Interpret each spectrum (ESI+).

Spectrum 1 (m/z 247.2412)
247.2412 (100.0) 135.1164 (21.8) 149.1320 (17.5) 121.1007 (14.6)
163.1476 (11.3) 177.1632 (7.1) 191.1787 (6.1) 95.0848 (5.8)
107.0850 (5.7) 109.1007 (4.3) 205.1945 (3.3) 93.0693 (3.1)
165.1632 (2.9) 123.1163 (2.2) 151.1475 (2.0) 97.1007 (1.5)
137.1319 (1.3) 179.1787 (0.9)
Ion formula C18H31+; adduct and structure open. RT = 589 s.
Peak assignments: 93.0693 = C7H9+ loss of C11H22 | 95.0848 = C7H11+ loss of C11H20 | 97.1007 = C7H13+ loss of C11H18 | 107.0850 = C8H11+ loss of C10H20 | 109.1007 = C8H13+ loss of C10H18 | 121.1007 = C9H13+ loss of C9H18 | 123.1163 = C9H15+ loss of C9H16 | 135.1164 = C10H15+ loss of C8H16 | 137.1319 = C10H17+ loss of C8H14 | 149.1320 = C11H17+ loss of C7H14 | 151.1475 = C11H19+ loss of C7H12 | 163.1476 = C12H19+ loss of C6H12 | 165.1632 = C12H21+ loss of C6H10 | 177.1632 = C13H21+ loss of C5H10 | 179.1787 = C13H23+ loss of C5H8 | 191.1787 = C14H23+ loss of C4H8 | 205.1945 = C15H25+ loss of C3H6 | 247.2412 = C18H31+ precursor

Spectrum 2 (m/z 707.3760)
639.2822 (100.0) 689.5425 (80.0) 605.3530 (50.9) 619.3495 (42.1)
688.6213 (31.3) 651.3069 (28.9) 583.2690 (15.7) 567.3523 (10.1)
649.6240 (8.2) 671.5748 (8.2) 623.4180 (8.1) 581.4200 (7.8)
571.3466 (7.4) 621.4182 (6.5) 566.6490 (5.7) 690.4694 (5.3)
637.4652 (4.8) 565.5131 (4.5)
Unassigned. RT = 593 s

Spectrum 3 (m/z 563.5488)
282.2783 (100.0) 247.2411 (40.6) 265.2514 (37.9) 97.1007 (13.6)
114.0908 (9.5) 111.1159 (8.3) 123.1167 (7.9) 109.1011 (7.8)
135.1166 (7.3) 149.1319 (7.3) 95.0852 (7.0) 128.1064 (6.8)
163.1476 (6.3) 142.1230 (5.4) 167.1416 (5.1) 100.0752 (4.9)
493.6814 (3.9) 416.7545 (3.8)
Ion formula C36H71N2O2+; adduct and structure open. RT = 596 s.
Peak assignments: 95.0852 = C7H11+ | 97.1007 = C7H13+ | 100.0752 = C5H10NO+ | 109.1011 = C8H13+ | 111.1159 = C8H15+ | 114.0908 = C6H12NO+ | 123.1167 = C9H15+ | 128.1064 = C7H14NO+ | 135.1166 = C10H15+ | 142.1230 = C8H16NO+ | 149.1319 = C11H17+ | 163.1476 = C12H19+ | 167.1416 = C11H19O+ | 247.2411 = C18H31+ | 265.2514 = C18H33O+ | 282.2783 = C18H36NO+

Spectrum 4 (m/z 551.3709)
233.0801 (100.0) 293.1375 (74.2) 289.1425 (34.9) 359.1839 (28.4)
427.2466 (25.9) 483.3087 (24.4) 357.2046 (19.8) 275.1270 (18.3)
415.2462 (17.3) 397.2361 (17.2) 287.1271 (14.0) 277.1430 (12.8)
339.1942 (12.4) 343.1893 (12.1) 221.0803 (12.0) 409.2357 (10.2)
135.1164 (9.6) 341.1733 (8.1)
Ion formula probably C35H51O5+. Likely class: Prenol lipids. RT = 599 s.
Peak assignments: 135.1164 = C10H15+ | 221.0803 = C12H13O4+ | 233.0801 = C13H13O4+ | 275.1270 = C16H19O4+ | 277.1430 = C16H21O4+ | 287.1271 = C17H19O4+ | 289.1425 = C17H21O4+ | 293.1375 = C16H21O5+ | 339.1942 = C22H27O3+ | 341.1733 = C21H25O4+ | 343.1893 = C21H27O4+ | 357.2046 = C22H29O4+ loss of C13H22O | 359.1839 = C21H27O5+ loss of C14H24 | 397.2361 = C25H33O4+ loss of C10H18O | 409.2357 = C26H33O4+ loss of C9H18O | 415.2462 = C25H35O5+ loss of C10H16 | 427.2466 = C26H35O5+ loss of C9H16 | 483.3087 = C30H43O5+ loss of C5H8

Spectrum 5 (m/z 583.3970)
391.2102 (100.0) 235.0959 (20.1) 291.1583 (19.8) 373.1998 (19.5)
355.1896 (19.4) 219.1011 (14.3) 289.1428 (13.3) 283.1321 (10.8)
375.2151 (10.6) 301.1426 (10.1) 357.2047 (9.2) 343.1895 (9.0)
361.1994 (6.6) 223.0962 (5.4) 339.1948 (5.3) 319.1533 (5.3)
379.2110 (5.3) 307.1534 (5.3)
Likely formula C36H54O6 ([M+H]+, ion C36H55O6+). RT = 600 s.
Peak assignments: 219.1011 = C13H15O3+ | 223.0962 = C12H15O4+ | 235.0959 = C13H15O4+ | 283.1321 = C18H19O3+ | 289.1428 = C17H21O4+ | 291.1583 = C17H23O4+ | 301.1426 = C18H21O4+ | 307.1534 = C17H23O5+ | 319.1533 = C18H23O5+ | 339.1948 = C22H27O3+ | 343.1895 = C21H27O4+ | 355.1896 = C22H27O4+ | 357.2047 = C22H29O4+ | 361.1994 = C21H29O5+ | 373.1998 = C22H29O5+ | 375.2151 = C22H31O5+ | 379.2110 = C21H31O6+ | 391.2102 = C22H31O6+ loss of C14H24

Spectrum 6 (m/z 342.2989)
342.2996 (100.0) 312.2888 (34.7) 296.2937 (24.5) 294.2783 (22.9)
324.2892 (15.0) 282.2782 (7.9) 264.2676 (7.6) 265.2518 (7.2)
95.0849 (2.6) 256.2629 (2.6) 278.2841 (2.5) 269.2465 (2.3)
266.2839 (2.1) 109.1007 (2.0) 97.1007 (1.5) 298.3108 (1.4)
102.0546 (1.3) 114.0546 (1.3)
Ion formula C20H40NO3+; adduct and structure open. RT = 605 s.
Peak assignments: 95.0849 = C7H11+ | 97.1007 = C7H13+ | 109.1007 = C8H13+ | 256.2629 = C16H34NO+ loss of C4H6O2 | 264.2676 = C18H34N+ loss of C2H6O3 | 265.2518 = C18H33O+ loss of C2H7NO2 | 266.2839 = C18H36N+ loss of C2H4O3 | 269.2465 = C17H33O2+ loss of C3H7NO | 278.2841 = C19H36N+ loss of CH2O2 + H2O | 282.2782 = C18H36NO+ loss of C2H4O2 | 294.2783 = C19H36NO+ loss of CH4O2 | 296.2937 = C19H38NO+ loss of CH2O2 | 298.3108 = C19H40NO+ loss of CO2 | 312.2888 = C19H38NO2+ loss of CH2O | 324.2892 = C20H38NO2+ loss of H2O | 342.2996 = C20H40NO3+ precursor

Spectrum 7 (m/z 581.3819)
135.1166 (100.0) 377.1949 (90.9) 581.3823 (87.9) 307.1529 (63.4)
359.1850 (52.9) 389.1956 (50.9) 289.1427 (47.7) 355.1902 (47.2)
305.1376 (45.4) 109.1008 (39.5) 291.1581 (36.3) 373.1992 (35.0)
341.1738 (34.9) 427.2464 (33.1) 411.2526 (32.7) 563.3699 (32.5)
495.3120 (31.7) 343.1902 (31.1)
Ion formula probably C36H53O6+. RT = 606 s.
Peak assignments: 109.1008 = C8H13+ | 135.1166 = C10H15+ | 289.1427 = C17H21O4+ | 291.1581 = C17H23O4+ | 305.1376 = C17H21O5+ | 307.1529 = C17H23O5+ | 341.1738 = C21H25O4+ | 343.1902 = C21H27O4+ | 355.1902 = C22H27O4+ | 359.1850 = C21H27O5+ | 373.1992 = C22H29O5+ | 377.1949 = C21H29O6+ | 389.1956 = C22H29O6+ loss of C14H24 | 411.2526 = C26H35O4+ loss of C10H18O2 | 427.2464 = C26H35O5+ loss of C10H18O | 563.3699 = C36H51O5+ loss of H2O | 581.3823 = C36H53O6+ precursor

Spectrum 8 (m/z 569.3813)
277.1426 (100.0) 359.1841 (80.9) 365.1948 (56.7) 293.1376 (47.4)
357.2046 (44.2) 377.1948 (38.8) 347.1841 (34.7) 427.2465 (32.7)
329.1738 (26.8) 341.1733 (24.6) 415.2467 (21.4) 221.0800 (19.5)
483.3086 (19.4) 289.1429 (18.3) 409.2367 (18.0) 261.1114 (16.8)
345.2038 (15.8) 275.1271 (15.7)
Likely formula C35H52O6 ([M+H]+, ion C35H53O6+). RT = 612 s.
Peak assignments: 221.0800 = C12H13O4+ | 261.1114 = C15H17O4+ | 275.1271 = C16H19O4+ | 277.1426 = C16H21O4+ | 289.1429 = C17H21O4+ | 293.1376 = C16H21O5+ | 329.1738 = C20H25O4+ | 341.1733 = C21H25O4+ | 345.2038 = C21H29O4+ | 347.1841 = C20H27O5+ | 357.2046 = C22H29O4+ | 359.1841 = C21H27O5+ | 365.1948 = C20H29O6+ | 377.1948 = C21H29O6+ loss of C14H24 | 409.2367 = C26H33O4+ loss of C9H20O2 | 415.2467 = C25H35O5+ loss of C10H18O | 427.2465 = C26H35O5+ loss of C9H18O | 483.3086 = C30H43O5+ loss of C5H10O

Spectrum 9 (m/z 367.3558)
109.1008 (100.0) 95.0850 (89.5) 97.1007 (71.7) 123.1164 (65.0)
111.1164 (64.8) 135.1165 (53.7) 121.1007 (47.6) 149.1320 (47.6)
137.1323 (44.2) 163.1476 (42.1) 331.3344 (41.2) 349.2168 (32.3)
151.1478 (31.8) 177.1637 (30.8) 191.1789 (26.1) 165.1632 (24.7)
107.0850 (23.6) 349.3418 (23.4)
Likely formula C24H46O2 ([M+H]+, ion C24H47O2+). RT = 619 s.
Peak assignments: 95.0850 = C7H11+ | 97.1007 = C7H13+ | 107.0850 = C8H11+ | 109.1008 = C8H13+ | 111.1164 = C8H15+ | 121.1007 = C9H13+ | 123.1164 = C9H15+ | 135.1165 = C10H15+ | 137.1323 = C10H17+ | 149.1320 = C11H17+ | 151.1478 = C11H19+ | 163.1476 = C12H19+ | 165.1632 = C12H21+ | 177.1637 = C13H21+ loss of C11H26O2 | 191.1789 = C14H23+ loss of C10H24O2 | 331.3344 = C24H43+ loss of 2 H2O

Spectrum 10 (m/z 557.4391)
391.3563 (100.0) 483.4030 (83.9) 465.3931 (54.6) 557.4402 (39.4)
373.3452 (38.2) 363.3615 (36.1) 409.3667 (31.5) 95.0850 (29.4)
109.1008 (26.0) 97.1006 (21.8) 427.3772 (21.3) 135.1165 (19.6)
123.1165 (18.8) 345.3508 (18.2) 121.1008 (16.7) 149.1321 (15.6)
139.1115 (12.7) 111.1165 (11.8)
Ion formula probably C32H61O7+. RT = 620 s.
Peak assignments: 95.0850 = C7H11+ | 97.1006 = C7H13+ | 109.1008 = C8H13+ | 111.1165 = C8H15+ | 121.1008 = C9H13+ | 123.1165 = C9H15+ | 135.1165 = C10H15+ | 139.1115 = C9H15O+ | 149.1321 = C11H17+ | 345.3508 = C25H45+ | 363.3615 = C25H47O+ loss of C7H14O6 | 391.3563 = C26H47O2+ loss of C6H14O5 | 409.3667 = C26H49O3+ loss of C6H12O4 | 427.3772 = C26H51O4+ loss of C6H10O3 | 465.3931 = C29H53O4+ loss of C3H8O3 | 483.4030 = C29H55O5+ loss of C3H6O2 | 557.4402 = C32H61O7+ precursor

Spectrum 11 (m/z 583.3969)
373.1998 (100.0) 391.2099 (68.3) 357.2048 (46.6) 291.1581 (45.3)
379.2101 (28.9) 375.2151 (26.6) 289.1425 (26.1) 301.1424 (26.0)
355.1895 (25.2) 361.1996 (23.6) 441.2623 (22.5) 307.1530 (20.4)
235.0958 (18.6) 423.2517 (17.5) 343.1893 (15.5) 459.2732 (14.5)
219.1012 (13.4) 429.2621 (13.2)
Likely formula C36H54O6 ([M+H]+, ion C36H55O6+). RT = 622 s.
Peak assignments: 219.1012 = C13H15O3+ | 235.0958 = C13H15O4+ | 289.1425 = C17H21O4+ | 291.1581 = C17H23O4+ | 301.1424 = C18H21O4+ | 307.1530 = C17H23O5+ | 343.1893 = C21H27O4+ | 355.1895 = C22H27O4+ | 357.2048 = C22H29O4+ | 361.1996 = C21H29O5+ | 373.1998 = C22H29O5+ | 375.2151 = C22H31O5+ | 379.2101 = C21H31O6+ | 391.2099 = C22H31O6+ loss of C14H24 | 423.2517 = C27H35O4+ loss of C9H20O2 | 429.2621 = C26H37O5+ loss of C10H18O | 441.2623 = C27H37O5+ loss of C9H18O | 459.2732 = C27H39O6+ loss of C9H16

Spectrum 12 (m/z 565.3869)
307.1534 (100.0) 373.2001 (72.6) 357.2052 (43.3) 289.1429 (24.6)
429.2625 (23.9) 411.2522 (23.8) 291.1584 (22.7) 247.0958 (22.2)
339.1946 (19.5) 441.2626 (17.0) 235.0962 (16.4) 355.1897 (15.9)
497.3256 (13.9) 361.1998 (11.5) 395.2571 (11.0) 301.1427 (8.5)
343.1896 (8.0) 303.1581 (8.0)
Ion formula probably C36H53O5+. Likely class: Prenol lipids. RT = 627 s.
Peak assignments: 235.0962 = C13H15O4+ | 247.0958 = C14H15O4+ | 289.1429 = C17H21O4+ | 291.1584 = C17H23O4+ | 301.1427 = C18H21O4+ | 303.1581 = C18H23O4+ | 307.1534 = C17H23O5+ | 339.1946 = C22H27O3+ | 343.1896 = C21H27O4+ | 355.1897 = C22H27O4+ | 357.2052 = C22H29O4+ | 361.1998 = C21H29O5+ | 373.2001 = C22H29O5+ loss of C14H24 | 395.2571 = C26H35O3+ loss of C10H18O2 | 411.2522 = C26H35O4+ loss of C10H18O | 429.2625 = C26H37O5+ loss of C10H16 | 441.2626 = C27H37O5+ loss of C9H16 | 497.3256 = C31H45O5+ loss of C5H8

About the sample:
Source given for the study: soil microbial community
Instrument: LTQ Orbitrap Velos Pro
Sample: time: 0 min after wet-up; method: LC-MS/MS positive mode, reversed-phase lipidomics; treatment: dry soil, no rewetting; material: arid grassland soil
Data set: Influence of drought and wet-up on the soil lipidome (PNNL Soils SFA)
Tags: soil lipidomics, drought, wet-up
Accession: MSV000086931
